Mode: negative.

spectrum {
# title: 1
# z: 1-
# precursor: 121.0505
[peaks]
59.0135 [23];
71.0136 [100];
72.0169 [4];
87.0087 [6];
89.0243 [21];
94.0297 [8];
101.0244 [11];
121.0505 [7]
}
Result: Composition C4H9O4-; not identified further. Possibly formed in the source. RT 716 s. Energy setting: 77.
Peak formulas, by exact mass: 121.0505 C4H9O4- (precursor) | 89.0243 C3H5O3- (CH4O lost) | 87.0087 C3H3O3- (CH6O lost) | 71.0136 C3H3O2- (CH6O2 lost) | 59.0135 C2H3O2- (C2H6O2 lost)

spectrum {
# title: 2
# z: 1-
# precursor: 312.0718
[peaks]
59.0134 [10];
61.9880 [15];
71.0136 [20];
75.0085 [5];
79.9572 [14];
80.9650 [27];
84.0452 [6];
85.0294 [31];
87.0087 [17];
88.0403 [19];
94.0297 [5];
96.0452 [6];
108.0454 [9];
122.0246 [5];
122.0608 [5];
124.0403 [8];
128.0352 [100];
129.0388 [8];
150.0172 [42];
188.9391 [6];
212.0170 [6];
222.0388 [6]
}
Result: Formula only (level 4): ion C13H14NO8-; adduct uncertain. RT 707 s. Energy setting: 77.
Peak formulas, by exact mass: 128.0352 C5H6NO3- (C8H8O5 lost) | 124.0403 C6H6NO2- (C7H8O6 lost) | 122.0608 C7H8NO- (C6H6O7 lost) | 122.0246 C6H4NO2- (C7H10O6 lost) | 108.0454 C6H6NO- | 96.0452 C5H6NO- | 94.0297 C5H4NO- | 88.0403 C3H6NO2- | 87.0087 C3H3O3- | 85.0294 C4H5O2- | 84.0452 C4H6NO- | 75.0085 C2H3O3- | 71.0136 C3H3O2- | 59.0134 C2H3O2-

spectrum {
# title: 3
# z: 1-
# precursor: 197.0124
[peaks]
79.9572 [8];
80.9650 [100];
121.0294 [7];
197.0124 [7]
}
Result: Ion C5H9O6S-, likely [M-H]- of C5H10O6S; structure open. RT 723 s. Energy setting: 77.
Possible structures for C5H10O6S [M-H]- (probability): 0.09 2-hydroxy-5-sulfopentanoic acid, O=C(O)C(O)CCCS(=O)(=O)O | 0.04 5-hydroxy-3-sulfopentanoic acid, O=C(O)CC(CCO)S(=O)(=O)O | 0.03 3-hydroxy-4-methoxy-4-oxobutane-1-sulfonic acid, COC(=O)C(O)CCS(=O)(=O)O | 0.03 O=C(O)CCCC(O)S(=O)(=O)O (in silico) | 0.81 none of these
Peak formulas, by exact mass: 197.0124 C5H9O6S- (precursor) | 80.9650 HO3S- (C5H8O3 lost)

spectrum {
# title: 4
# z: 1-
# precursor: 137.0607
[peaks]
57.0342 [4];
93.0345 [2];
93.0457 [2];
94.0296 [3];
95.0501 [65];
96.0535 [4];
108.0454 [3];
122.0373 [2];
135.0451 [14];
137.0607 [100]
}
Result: Composition C8H9O2-; not identified further. RT 709 s. Energy setting: 77.
Peak formulas, by exact mass: 137.0607 C8H9O2- (precursor) | 95.0501 C6H7O- (C2H2O lost) | 57.0342 C3H5O- (C5H4O lost)

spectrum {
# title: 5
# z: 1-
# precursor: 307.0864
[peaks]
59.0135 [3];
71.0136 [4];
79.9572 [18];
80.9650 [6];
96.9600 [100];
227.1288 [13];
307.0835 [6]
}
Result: Ion C12H19O7S-, likely [M-H]- of C12H20O7S; structure open. RT 710 s. Energy setting: 77.
Peak formulas, by exact mass: 307.0835 C12H19O7S- (precursor) | 227.1288 C12H19O4- (SO3 lost) | 96.9600 HO4S- | 80.9650 HO3S-

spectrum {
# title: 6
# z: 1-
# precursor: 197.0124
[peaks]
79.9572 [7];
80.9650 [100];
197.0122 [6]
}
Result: Ion C5H9O6S-, likely [M-H]- of C5H10O6S; structure open. RT 745 s. Energy setting: 77.
Possible structures for C5H10O6S [M-H]- (probability): 0.09 2-hydroxy-5-sulfopentanoic acid, O=C(O)C(O)CCCS(=O)(=O)O | 0.04 5-hydroxy-3-sulfopentanoic acid, O=C(O)CC(CCO)S(=O)(=O)O | 0.03 3-hydroxy-4-methoxy-4-oxobutane-1-sulfonic acid, COC(=O)C(O)CCS(=O)(=O)O | 0.03 O=C(O)CCCC(O)S(=O)(=O)O (in silico) | 0.81 none of these
Peak formulas, by exact mass: 197.0122 C5H9O6S- (precursor) | 80.9650 HO3S- (C5H8O3 lost)

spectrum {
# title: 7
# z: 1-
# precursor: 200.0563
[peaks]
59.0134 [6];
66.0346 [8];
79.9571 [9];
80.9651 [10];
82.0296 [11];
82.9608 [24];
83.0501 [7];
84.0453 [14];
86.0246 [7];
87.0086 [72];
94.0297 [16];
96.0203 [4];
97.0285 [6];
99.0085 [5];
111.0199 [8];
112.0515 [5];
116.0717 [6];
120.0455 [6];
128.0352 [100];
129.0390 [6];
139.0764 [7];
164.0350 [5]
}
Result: Composition C8H10NO5-; not identified further. RT 742 s. Energy setting: 77.
Peak formulas, by exact mass: 164.0350 C8H6NO3- (2 H2O lost) | 128.0352 C5H6NO3- (C3H4O2 lost) | 120.0455 C7H6NO- (CH4O4 lost) | 116.0717 C5H10NO2- (C3O3 lost) | 99.0085 C4H3O3- (C4H7NO2 lost) | 97.0285 C5H5O2- (C3H5NO3 lost) | 94.0297 C5H4NO- (C3H6O4 lost) | 87.0086 C3H3O3- (C5H7NO2 lost) | 86.0246 C3H4NO2- (C5H6O3 lost) | 84.0453 C4H6NO- (C4H4O4 lost) | 83.0501 C5H7O- (C3H3NO4 lost) | 82.0296 C4H4NO- (C4H6O4 lost) | 66.0346 C4H4N- (C4H6O5 lost) | 59.0134 C2H3O2- (C6H7NO3 lost)

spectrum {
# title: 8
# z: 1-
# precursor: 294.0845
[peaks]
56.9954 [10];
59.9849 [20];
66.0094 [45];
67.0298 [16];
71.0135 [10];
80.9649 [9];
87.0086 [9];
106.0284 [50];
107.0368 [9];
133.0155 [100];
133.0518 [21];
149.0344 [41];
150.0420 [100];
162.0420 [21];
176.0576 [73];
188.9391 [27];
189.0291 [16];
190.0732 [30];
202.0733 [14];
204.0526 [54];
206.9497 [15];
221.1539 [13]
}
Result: Ion C11H12N5O5-, likely [M-H]- of C11H13N5O5; structure open. RT 735 s. Energy setting: 77.
Peak formulas, by exact mass: 204.0526 C8H6N5O2- (C3H6O3 lost) | 202.0733 C9H8N5O- (C2H4O4 lost) | 190.0732 C8H8N5O- (C3H4O4 lost) | 176.0576 C7H6N5O- (C4H6O4 lost) | 162.0420 C6H4N5O- (C5H8O4 lost) | 150.0420 C5H4N5O- (C6H8O4 lost) | 149.0344 C5H3N5O-• | 133.0518 C6H5N4- (C5H7NO5 lost) | 107.0368 C4H3N4- (C7H9NO5 lost) | 106.0284 C4H2N4-• | 87.0086 C3H3O3- | 71.0135 C3H3O2- | 67.0298 C3H3N2-

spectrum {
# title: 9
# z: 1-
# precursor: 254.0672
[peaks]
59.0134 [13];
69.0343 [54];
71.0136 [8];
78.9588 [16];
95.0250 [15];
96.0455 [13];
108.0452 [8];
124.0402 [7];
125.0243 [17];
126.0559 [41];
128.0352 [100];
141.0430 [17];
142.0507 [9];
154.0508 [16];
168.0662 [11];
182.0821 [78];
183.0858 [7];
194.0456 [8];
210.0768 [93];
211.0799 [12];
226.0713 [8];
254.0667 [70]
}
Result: Ion C11H12NO6-, likely [M-H]- of C11H13NO6; structure open. RT 738 s. Energy setting: 77.
Peak formulas, by exact mass: 254.0667 C11H12NO6- (precursor) | 226.0713 C10H12NO5- (CO lost) | 210.0768 C10H12NO4- (CO2 lost) | 194.0456 C9H8NO4- (C2H4O2 lost) | 182.0821 C9H12NO3- (C2O3 lost) | 168.0662 C8H10NO3- (C3H2O3 lost) | 154.0508 C7H8NO3- (C4H4O3 lost) | 142.0507 C6H8NO3- (C5H4O3 lost) | 141.0430 C6H7NO3-• | 128.0352 C5H6NO3- (C6H6O3 lost) | 126.0559 C6H8NO2- (C5H4O4 lost) | 125.0243 C6H5O3- (C5H7NO3 lost) | 124.0402 C6H6NO2- (C5H6O4 lost) | 108.0452 C6H6NO- (C5H6O5 lost) | 96.0455 C5H6NO- (C6H6O5 lost) | 71.0136 C3H3O2- (C8H9NO4 lost) | 69.0343 C4H5O- (C7H7NO5 lost) | 59.0134 C2H3O2- (C9H9NO4 lost)

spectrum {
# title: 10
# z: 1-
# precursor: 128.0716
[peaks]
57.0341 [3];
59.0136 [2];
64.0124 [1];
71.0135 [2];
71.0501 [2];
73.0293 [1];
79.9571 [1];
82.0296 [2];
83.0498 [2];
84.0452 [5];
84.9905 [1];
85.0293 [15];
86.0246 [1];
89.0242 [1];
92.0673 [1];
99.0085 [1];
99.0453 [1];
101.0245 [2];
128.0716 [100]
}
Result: Ion C6H10NO2-, likely [M-H]- of C6H11NO2; structure open. RT 734 s. Energy setting: 77.
Peak formulas, by exact mass: 128.0716 C6H10NO2- (precursor) | 99.0453 C5H7O2- (CH3N lost) | 86.0246 C3H4NO2- (C3H6 lost) | 85.0293 C4H5O2- (C2H5N lost) | 84.0452 C4H6NO- (C2H4O lost) | 83.0498 C5H7O- (CH3NO lost) | 82.0296 C4H4NO- (C2H6O lost) | 73.0293 C3H5O2- (C3H5N lost) | 71.0501 C4H7O- (C2H3NO lost) | 71.0135 C3H3O2- (C3H7N lost) | 59.0136 C2H3O2- (C4H7N lost) | 57.0341 C3H5O- (C3H5NO lost)

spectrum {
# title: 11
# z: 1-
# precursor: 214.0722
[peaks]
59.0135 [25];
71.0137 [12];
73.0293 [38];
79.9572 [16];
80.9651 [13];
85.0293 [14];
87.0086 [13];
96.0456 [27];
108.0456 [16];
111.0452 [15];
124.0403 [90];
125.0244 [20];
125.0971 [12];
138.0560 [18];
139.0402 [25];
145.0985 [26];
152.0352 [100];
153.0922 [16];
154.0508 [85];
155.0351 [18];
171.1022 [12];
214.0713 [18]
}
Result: Composition C9H12NO5-; not identified further. RT 721 s. Energy setting: 77.
Peak formulas, by exact mass: 214.0713 C9H12NO5- (precursor) | 155.0351 C7H7O4- (C2H5NO lost) | 154.0508 C7H8NO3- (C2H4O2 lost) | 152.0352 C7H6NO3- (C2H6O2 lost) | 139.0402 C7H7O3- (C2H5NO2 lost) | 138.0560 C7H8NO2- (C2H4O3 lost) | 125.0244 C6H5O3- (C3H7NO2 lost) | 124.0403 C6H6NO2- (C3H6O3 lost) | 111.0452 C6H7O2- (C3H5NO3 lost) | 108.0456 C6H6NO- (C3H6O4 lost) | 96.0456 C5H6NO- (C4H6O4 lost) | 87.0086 C3H3O3- (C6H9NO2 lost) | 85.0293 C4H5O2- (C5H7NO3 lost) | 73.0293 C3H5O2- (C6H7NO3 lost) | 71.0137 C3H3O2- (C6H9NO3 lost) | 59.0135 C2H3O2- (C7H9NO3 lost)

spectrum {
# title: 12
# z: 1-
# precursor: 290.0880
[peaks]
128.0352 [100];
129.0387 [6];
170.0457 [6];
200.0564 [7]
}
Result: Ion C11H16NO8-, likely [M-H]- of C11H17NO8; structure open. Class: Carboxylic acids and derivatives. RT 720 s. Energy setting: 77.
Possible structures for C11H17NO8 [M-H]- (probability): 0.30 N-Fructosyl pyroglutamate, O=C(O)C1CCC(=O)N1CC1(O)OC(CO)C(O)C1O | 0.17 O=C(O)C1CCC(=O)N1CC1(O)OCC(O)C(O)C1O | 0.05 O=C(CN1C(=O)CCC1C(=O)O)C(O)C(O)C(O)CO | 0.48 none of these
Peak formulas, by exact mass: 200.0564 C8H10NO5- (C3H6O3 lost) | 170.0457 C7H8NO4- (C4H8O4 lost) | 128.0352 C5H6NO3- (C6H10O5 lost)

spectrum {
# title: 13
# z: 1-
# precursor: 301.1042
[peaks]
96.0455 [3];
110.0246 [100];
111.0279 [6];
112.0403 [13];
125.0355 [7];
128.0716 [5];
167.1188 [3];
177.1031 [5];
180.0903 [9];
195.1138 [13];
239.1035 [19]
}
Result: Ion formula probably C12H17N2O7-. RT 724 s. Energy setting: 77.
Peak formulas, by exact mass: 239.1035 C11H15N2O4- (CH2O3 lost) | 195.1138 C10H15N2O2- (C2H2O5 lost) | 177.1031 C10H13N2O- (C2H4O6 lost) | 128.0716 C6H10NO2- (C6H7NO5 lost) | 125.0355 C5H5N2O2- (C7H12O5 lost) | 112.0403 C5H6NO2- (C7H11NO5 lost) | 110.0246 C5H4NO2- (C7H13NO5 lost)

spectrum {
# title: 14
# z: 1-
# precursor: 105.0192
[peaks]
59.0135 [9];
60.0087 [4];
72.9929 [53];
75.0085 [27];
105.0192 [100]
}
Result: Composition C3H5O4-; not identified further. RT 723 s. Energy setting: 77.
Peak formulas, by exact mass: 105.0192 C3H5O4- (precursor) | 75.0085 C2H3O3- (CH2O lost) | 72.9929 C2HO3- (CH4O lost) | 59.0135 C2H3O2- (CH2O2 lost)

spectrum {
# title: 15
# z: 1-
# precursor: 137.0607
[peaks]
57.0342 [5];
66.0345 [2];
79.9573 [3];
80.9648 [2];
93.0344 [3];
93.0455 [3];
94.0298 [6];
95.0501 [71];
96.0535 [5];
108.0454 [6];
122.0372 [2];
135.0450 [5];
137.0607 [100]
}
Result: Ion C8H9O2-, likely [M-H]- of C8H10O2; structure open. RT 730 s. Energy setting: 77.
Possible structures for C8H10O2 [M-H]- (probability): 0.22 1-(2-Furyl)butan-3-one, CC(=O)CCc1ccco1 | 0.13 CC(O)=C1C(=O)CC2CC12 | 0.10 hexahydropentalene-2,5-dione, O=C1CC2CC(=O)CC2C1 | 0.05 bicyclo[2.2.1]hept-2-ene-1-carboxylic acid, O=C(O)C12C=CC(CC1)C2 | 0.05 bicyclo[2.2.2]octane-2,6-dione, O=C1CC2CCC1C(=O)C2 | 0.45 none of these
Peak formulas, by exact mass: 137.0607 C8H9O2- (precursor) | 95.0501 C6H7O- (C2H2O lost) | 57.0342 C3H5O- (C5H4O lost)

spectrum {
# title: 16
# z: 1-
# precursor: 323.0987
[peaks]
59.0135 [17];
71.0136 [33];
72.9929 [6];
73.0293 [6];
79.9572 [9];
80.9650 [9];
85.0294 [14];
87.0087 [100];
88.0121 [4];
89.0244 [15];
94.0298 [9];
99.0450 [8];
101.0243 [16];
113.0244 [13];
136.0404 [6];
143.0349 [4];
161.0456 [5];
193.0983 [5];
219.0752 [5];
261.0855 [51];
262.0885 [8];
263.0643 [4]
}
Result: Ion C12H19O10-, likely [M-H]- of C12H20O10; structure open. RT 725 s. Energy setting: 77.
Peak formulas, by exact mass: 161.0456 C6H9O5- (C6H10O5 lost) | 113.0244 C5H5O3- | 101.0243 C4H5O3- | 99.0450 C5H7O2- | 89.0244 C3H5O3- | 87.0087 C3H3O3- | 85.0294 C4H5O2- | 73.0293 C3H5O2- | 72.9929 C2HO3- | 71.0136 C3H3O2- | 59.0135 C2H3O2-

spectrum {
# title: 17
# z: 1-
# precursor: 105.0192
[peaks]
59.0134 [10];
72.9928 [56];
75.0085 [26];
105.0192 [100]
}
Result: Composition C3H5O4-; not identified further. RT 744 s. Energy setting: 77.
Peak formulas, by exact mass: 105.0192 C3H5O4- (precursor) | 75.0085 C2H3O3- (CH2O lost) | 72.9928 C2HO3- (CH4O lost) | 59.0134 C2H3O2- (CH2O2 lost)

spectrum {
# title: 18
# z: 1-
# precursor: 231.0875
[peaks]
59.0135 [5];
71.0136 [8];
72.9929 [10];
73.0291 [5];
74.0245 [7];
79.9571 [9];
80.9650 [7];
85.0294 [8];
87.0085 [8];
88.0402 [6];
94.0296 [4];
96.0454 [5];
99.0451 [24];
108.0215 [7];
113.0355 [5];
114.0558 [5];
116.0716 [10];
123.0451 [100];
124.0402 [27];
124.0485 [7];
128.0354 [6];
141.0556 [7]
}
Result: Composition C10H15O6-; not identified further. RT 731 s. Energy setting: 77.
Peak formulas, by exact mass: 141.0556 C7H9O3- (C3H6O3 lost) | 123.0451 C7H7O2- (C3H8O4 lost) | 99.0451 C5H7O2- (C5H8O4 lost) | 87.0085 C3H3O3- (C7H12O3 lost) | 85.0294 C4H5O2- (C6H10O4 lost) | 73.0291 C3H5O2- (C7H10O4 lost) | 72.9929 C2HO3- (C8H14O3 lost) | 71.0136 C3H3O2- (C7H12O4 lost) | 59.0135 C2H3O2- (C8H12O4 lost)

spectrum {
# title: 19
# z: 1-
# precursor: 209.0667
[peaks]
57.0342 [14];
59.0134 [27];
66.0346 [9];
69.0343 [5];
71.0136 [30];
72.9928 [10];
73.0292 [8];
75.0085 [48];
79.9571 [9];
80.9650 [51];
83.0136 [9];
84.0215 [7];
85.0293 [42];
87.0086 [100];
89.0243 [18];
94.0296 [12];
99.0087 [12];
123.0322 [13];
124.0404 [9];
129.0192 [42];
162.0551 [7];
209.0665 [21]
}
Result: Ion C7H13O7-, likely [M-H]- of C7H14O7; structure open. RT 742 s. Energy setting: 77.
Peak formulas, by exact mass: 209.0665 C7H13O7- (precursor) | 129.0192 C5H5O4- (C2H8O3 lost) | 99.0087 C4H3O3- (C3H10O4 lost) | 89.0243 C3H5O3- (C4H8O4 lost) | 87.0086 C3H3O3- (C4H10O4 lost) | 85.0293 C4H5O2- (C3H8O5 lost) | 83.0136 C4H3O2- (C3H10O5 lost) | 75.0085 C2H3O3- (C5H10O4 lost) | 73.0292 C3H5O2- (C4H8O5 lost) | 72.9928 C2HO3- (C5H12O4 lost) | 71.0136 C3H3O2- (C4H10O5 lost) | 69.0343 C4H5O- (C3H8O6 lost) | 59.0134 C2H3O2- (C5H10O5 lost) | 57.0342 C3H5O- (C4H8O6 lost)

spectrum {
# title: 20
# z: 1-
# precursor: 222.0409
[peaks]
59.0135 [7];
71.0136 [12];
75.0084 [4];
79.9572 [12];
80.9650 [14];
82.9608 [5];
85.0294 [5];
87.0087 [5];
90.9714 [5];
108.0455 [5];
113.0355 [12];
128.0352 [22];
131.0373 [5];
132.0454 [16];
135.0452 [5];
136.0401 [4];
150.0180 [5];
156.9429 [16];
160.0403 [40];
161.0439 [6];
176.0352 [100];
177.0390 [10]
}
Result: Ion formula probably C10H8NO5-. RT 717 s. Energy setting: 77.
Peak formulas, by exact mass: 176.0352 C9H6NO3- (CH2O2 lost) | 160.0403 C9H6NO2- (CH2O3 lost) | 135.0452 C8H7O2- (C2HNO3 lost) | 132.0454 C8H6NO- (C2H2O4 lost) | 108.0455 C6H6NO- (C4H2O4 lost) | 87.0087 C3H3O3- (C7H5NO2 lost) | 85.0294 C4H5O2- (C6H3NO3 lost) | 75.0084 C2H3O3- (C8H5NO2 lost) | 71.0136 C3H3O2- (C7H5NO3 lost) | 59.0135 C2H3O2- (C8H5NO3 lost)

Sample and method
Species named by the depositors: Mus musculus
MS platform: Thermo Q Exactive Orbitrap
Study design: Germ-free NOD mice were colonized with stool microbiota from human trial participants who did or did not respond to short-chain fatty acid biotherapy. Stool metabolomes of the pups were compared between mice receiving responder and non-responder microbiota.
Run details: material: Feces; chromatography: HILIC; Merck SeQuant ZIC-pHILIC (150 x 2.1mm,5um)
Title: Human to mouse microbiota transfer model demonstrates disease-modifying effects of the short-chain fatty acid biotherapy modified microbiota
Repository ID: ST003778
